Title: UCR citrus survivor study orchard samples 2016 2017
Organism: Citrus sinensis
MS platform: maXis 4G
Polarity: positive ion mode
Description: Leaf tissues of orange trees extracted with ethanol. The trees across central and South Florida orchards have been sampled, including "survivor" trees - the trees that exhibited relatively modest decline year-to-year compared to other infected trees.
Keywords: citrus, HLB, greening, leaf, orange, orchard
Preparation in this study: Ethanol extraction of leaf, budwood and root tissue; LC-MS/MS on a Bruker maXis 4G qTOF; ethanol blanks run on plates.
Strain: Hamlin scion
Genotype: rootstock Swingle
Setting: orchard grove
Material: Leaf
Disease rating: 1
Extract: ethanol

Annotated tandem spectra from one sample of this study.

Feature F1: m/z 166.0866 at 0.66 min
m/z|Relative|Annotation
84.9585|15|
87.0083|3|
99.0399|4|
118.9409|3|
120.0807|100|C8H10N+ (loss of CH2O2)
121.0722|3|
121.0884|6|
126.9827|4|
131.0485|7|C9H7O+ (loss of H2O + NH3)
132.0518|4|
134.9420|5|
138.0513|4|
138.9812|6|
142.9784|8|
143.9972|12|
145.0599|6|
146.9401|3|
149.0602|4|C9H9O2+ (loss of NH3)
162.0063|3|
163.0282|6|
164.0511|5|
166.0870|71|precursor
ID: Ion C9H12NO2+, likely [M+H]+ of C9H11NO2; structure open.
Possible structures (probability): Phenylalanine, NC(Cc1ccccc1)C(=O)O as [M+H]+ 0.21; Cinnamic acid, O=C(O)C=Cc1ccccc1 as [M+NH4]+ 0.07; something else 0.72

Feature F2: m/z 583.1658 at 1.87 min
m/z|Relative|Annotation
121.0280|48|C7H5O2+
177.0553|19|C10H9O3+
195.0321|37|
219.0278|19|C11H7O5+
235.0554|23|
261.0409|23|
279.0477|25|C13H11O7+
291.0298|23|
297.0614|51|C13H13O8+
309.0887|18|C22H13O2+
313.0714|47|C17H13O6+
331.0812|50|C17H15O7+
337.1031|27|
355.0746|23|
397.0955|18|C14H21O13+
415.1035|24|C21H19O9+
433.1113|96|C21H21O10+
434.1168|22|
451.1249|100|C21H23O11+
452.1317|24|C21H24O11+•
566.1802|20|
580.2224|18|
ID: Ion C26H31O15+, likely [M+H]+ of C26H30O15; structure open.

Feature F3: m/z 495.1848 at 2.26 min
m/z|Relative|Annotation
93.0704|3|C7H9+
121.0989|3|
147.1167|6|C11H15+
167.0974|2|
189.1277|3|C13H17O+
207.1402|8|
208.1339|2|
209.1494|2|
229.1206|8|
245.0681|3|
263.0996|3|
287.0363|4|C9H12NaO9+
289.0544|42|
291.0618|3|
311.1470|4|
312.1375|2|
325.1415|2|
347.1179|2|
389.1072|3|
451.1931|5|C21H32NaO9+ (loss of CO2)
459.2234|2|
495.1854|100|precursor
ID: Composition C22H32NaO11+; not identified further.

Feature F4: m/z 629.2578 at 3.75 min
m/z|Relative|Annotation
131.0497|7|C9H7O+
313.1163|5|
330.1573|5|
337.1070|7|C20H17O5+
421.2396|5|
423.2158|7|
443.2323|5|
465.2268|7|
483.2341|18|
487.2462|6|C29H36NaO5+
497.2459|11|
507.2293|7|
520.1912|5|
525.2461|100|
526.2455|27|
527.2536|7|
539.2506|9|C27H39O11+ (loss of C4H3NaO)
567.2559|8|C30H40NaO9+ (loss of CH2O3)
568.2571|8|
608.2410|7|
609.2460|5|
629.2585|24|precursor
ID: Ion C31H42NaO12+, likely [M+Na]+ of C31H42O12; structure open.

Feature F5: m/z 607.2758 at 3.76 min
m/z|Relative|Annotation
221.1326|12|C17H17+
249.1663|11|
349.1430|12|
355.1910|20|C22H27O4+
381.2073|24|C24H29O4+
405.2069|28|
423.2172|43|C26H31O5+
427.2115|18|C25H31O6+
433.2006|25|
441.2265|39|C26H33O6+
442.2311|13|
445.2245|11|
451.2136|46|C20H35O11+
452.2119|13|
459.2363|16|C26H35O7+
469.2239|100|C27H33O7+
470.2272|25|
487.2322|94|C27H35O8+
488.2357|21|
505.2428|19|C27H37O9+
547.2582|49|
548.2564|22|
ID: Ion C31H43O12+, likely [M+H]+ of C31H42O12; structure open.

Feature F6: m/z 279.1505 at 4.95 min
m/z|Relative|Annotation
104.8599|8|
111.1162|4|
115.0550|10|C9H7+
136.0765|6|C8H10NO+
143.0732|7|
144.0564|3|
144.0814|100|C10H10N+
145.0783|5|
148.0783|5|
149.0299|5|
167.9109|5|
181.9503|6|
187.0415|4|
206.0764|4|
211.0828|5|
230.0922|5|
231.9297|4|
237.1121|11|
251.0645|6|
256.0144|5|
275.0804|7|
279.1516|50|precursor
ID: Ion C18H19N2O+, likely [M+H]+ of C18H18N2O; structure open.

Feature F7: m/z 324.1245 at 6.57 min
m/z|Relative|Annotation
203.0477|2|
239.0694|2|C15H11O3+ (loss of C4H7NO)
241.0494|2|
252.0679|2|
255.0802|2|
259.0949|2|C15H15O4+ (loss of C4H3N)
266.0783|4|
268.0609|7|C15H10NO4+ (loss of C4H8)
271.0938|2|
275.9953|1|
280.0966|3|C17H14NO3+ (loss of C2H4O)
281.0851|5|
282.0699|1|
285.1150|4|
291.0291|2|
292.0969|2|
294.0764|44|C17H12NO4+ (loss of C2H6)
295.0794|6|
306.8935|2|
308.1046|1|
309.1001|7|C18H15NO4+•
324.1242|100|precursor
ID: Composition C19H18NO4+; not identified further.

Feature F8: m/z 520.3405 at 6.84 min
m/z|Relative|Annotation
77.0229|4|
86.0999|9|
124.9990|12|C2H6O4P+
161.1319|3|
164.0655|5|
184.0459|5|
184.0739|100|C5H15NO4P+
246.0496|3|
247.0704|4|
259.0971|4|C15H15O4+
263.2268|5|
265.0813|5|C10H18O6P+
277.1442|10|C16H21O4+
296.0812|4|
392.8484|4|
406.0115|5|
462.1596|5|
475.8406|4|
489.0377|5|
502.0905|4|
507.5034|7|
520.3435|23|precursor
ID: Ion C26H51NO7P+, likely [M+H]+ of C26H50NO7P; structure open. Class: Glycerophospholipids.

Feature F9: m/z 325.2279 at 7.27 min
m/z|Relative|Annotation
120.0801|4|C8H10N+
148.0802|5|
157.0648|4|C11H9O+
176.1057|26|C11H14NO+
217.0494|4|
235.2947|3|
239.0727|4|
250.9724|3|
253.1359|6|
254.0575|4|
271.0949|6|
281.0596|3|
281.1657|64|C18H21N2O+ (loss of C3H8)
282.1711|9|
285.1051|7|
286.1258|3|
290.0818|6|
296.1577|6|
296.1882|30|C19H24N2O+•
297.1137|5|
323.1452|3|
325.2282|100|precursor
ID: Composition C21H29N2O+; not identified further. Class: Benzene and substituted derivatives.

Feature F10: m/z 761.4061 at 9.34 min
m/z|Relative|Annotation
187.0443|3|
226.8738|4|
229.0545|3|
241.2177|3|
245.0806|7|C14H13O4+
255.1029|4|C16H15O3+
257.0806|14|C15H13O4+
271.0919|8|
272.1011|6|
313.1450|100|C19H21O4+
313.2112|4|
314.1483|29|
315.1563|4|
331.2209|5|
353.2775|6|
381.1293|3|
381.1654|4|C30H21+
381.2068|55|C24H29O4+
382.2085|19|
383.2158|3|
399.6906|3|
609.9940|3|
ID: Composition C48H57O8+; not identified further.
